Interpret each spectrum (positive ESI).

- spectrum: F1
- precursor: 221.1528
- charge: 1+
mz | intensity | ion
67.0543 | 14 | C5H7+
79.0543 | 15 | C6H7+
81.0699 | 29 | C6H9+
85.0646 | 8 | C5H9O+
91.0542 | 13 | C7H7+
93.0698 | 68 | C7H9+
95.0854 | 26 | C7H11+
99.0804 | 16 | C6H11O+
105.0697 | 13 | C8H9+
107.0855 | 22 | C8H11+
109.0648 | 22 | C7H9O+
111.0805 | 13 | C7H11O+
117.0699 | 7 | C9H9+
119.0854 | 32 | C9H11+
121.0648 | 8 | C8H9O+
121.1011 | 18 | C9H13+
123.0803 | 38 | C8H11O+ loss of C6H10O
133.1012 | 12 | C10H13+ loss of C4H8O2
137.0958 | 18 | C9H13O+ loss of C5H8O
139.9240 | 28 | 
143.0853 | 10 | C11H11+ loss of C3H10O2
147.1167 | 7 | C11H15+ loss of C3H6O2
157.9346 | 17 | 
161.1324 | 28 | C12H17+ loss of C2H4O2
175.1480 | 59 | C13H19+ loss of CH2O2
185.1324 | 68 | C14H17+ loss of 2 H2O
203.1429 | 86 | C14H19O+ loss of H2O
221.1533 | 100 | precursor
The ion is C14H21O2+. RT 4.4 min.

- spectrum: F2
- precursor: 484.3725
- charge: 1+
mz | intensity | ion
70.0652 | 21 | C4H8N+
112.0757 | 25 | C6H10NO+
114.0913 | 6 | C6H12NO+
169.1335 | 86 | C9H17N2O+
336.2527 | 78 | C20H34NO3+
338.2683 | 19 | C20H36NO3+
355.2948 | 10 | C20H39N2O3+
466.3634 | 100 | C26H48N3O4+ loss of H2O
C26H50N3O5+ fits the precursor and fragments; [M+H]+ of C26H49N3O5. Structure not assigned. RT 4.4 min.

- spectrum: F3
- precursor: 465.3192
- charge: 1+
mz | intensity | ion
109.0647 | 15 | C7H9O+
253.1948 | 32 | C19H25+
271.2052 | 100 | C19H27O+
287.2006 | 2 | 
289.2160 | 7 | C19H29O2+
447.3085 | 3 | 
The ion is C27H45O6+. RT 4.4 min.

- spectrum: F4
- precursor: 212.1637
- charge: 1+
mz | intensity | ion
67.0543 | 14 | C5H7+
69.0699 | 23 | C5H9+
81.0698 | 21 | C6H9+
83.0855 | 33 | C6H11+
88.9525 | 8 | 
93.0698 | 23 | C7H9+
95.0855 | 13 | C7H11+
97.0646 | 10 | C6H9O+
107.0855 | 21 | C8H11+
109.1012 | 10 | C8H13+
111.0805 | 12 | C7H11O+
114.0914 | 8 | C6H12NO+ loss of C6H10O
121.1011 | 12 | C9H13+ loss of C3H9NO2
130.9581 | 17 | 
131.0015 | 36 | 
135.1170 | 9 | C10H15+ loss of C2H7NO2
147.9448 | 7 | 
148.9688 | 23 | 
149.0121 | 90 | 
149.1324 | 74 | C11H17+ loss of CH5NO2
152.0704 | 22 | 
159.1163 | 11 | C12H15+ loss of 2 H2O + NH3
166.1590 | 100 | C11H20N+ loss of CH2O2
167.0228 | 18 | 
167.1432 | 25 | C11H19O+ loss of CH3NO
184.1697 | 13 | C11H22NO+ loss of CO
194.1529 | 9 | C12H20NO+ loss of H2O
212.1641 | 88 | precursor
The ion is C12H22NO2+. RT 4.5 min.

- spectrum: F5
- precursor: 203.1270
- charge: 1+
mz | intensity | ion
55.0546 | 7 | C4H7+
57.0702 | 5 | C4H9+
67.0543 | 7 | C5H7+
69.0699 | 20 | C5H9+
79.0542 | 5 | C6H7+
81.0698 | 29 | C6H9+
83.0490 | 6 | C5H7O+
93.0698 | 13 | C7H9+
95.0854 | 11 | C7H11+
97.0648 | 12 | C6H9O+
97.1011 | 21 | C7H13+
107.0854 | 7 | C8H11+ loss of C2H8O4
111.1168 | 13 | C8H15+ loss of C2H4O4
121.1011 | 72 | C9H13+ loss of CH6O4
121.9575 | 13 | 
131.0856 | 4 | C10H11+ loss of H8O4
133.0346 | 4 | 
139.1116 | 100 | C9H15O+ loss of CH2O2 + H2O
145.0078 | 10 | 
149.0960 | 9 | C10H13O+ loss of 3 H2O
161.0294 | 23 | 
162.0309 | 10 | 
163.0177 | 27 | 
181.0285 | 12 | 
185.1169 | 5 | C10H17O3+ loss of H2O
185.1327 | 4 | 
192.1163 | 7 | 
203.1274 | 35 | precursor
C10H19O4+; most likely C10H18O4 as [M+H]+. No structure assigned. Class: Fatty Acyls. RT 4.3 min.
Ranked candidates for C10H18O4 [M+H]+: Sebacic acid, O=C(O)CCCCCCCCC(=O)O: 50%; other: 50%

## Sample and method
Organism or sample type: Ceratotherium simum
Instrument: Q Exactive
Study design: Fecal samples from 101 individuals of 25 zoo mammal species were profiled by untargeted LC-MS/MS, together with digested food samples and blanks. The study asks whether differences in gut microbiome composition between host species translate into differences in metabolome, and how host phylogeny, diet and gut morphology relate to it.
Material: feces
Extract: 50% methanol
Method: LC-MS/MS, Q Exactive, DDA
Study: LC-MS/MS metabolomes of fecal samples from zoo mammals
Keywords: Feces
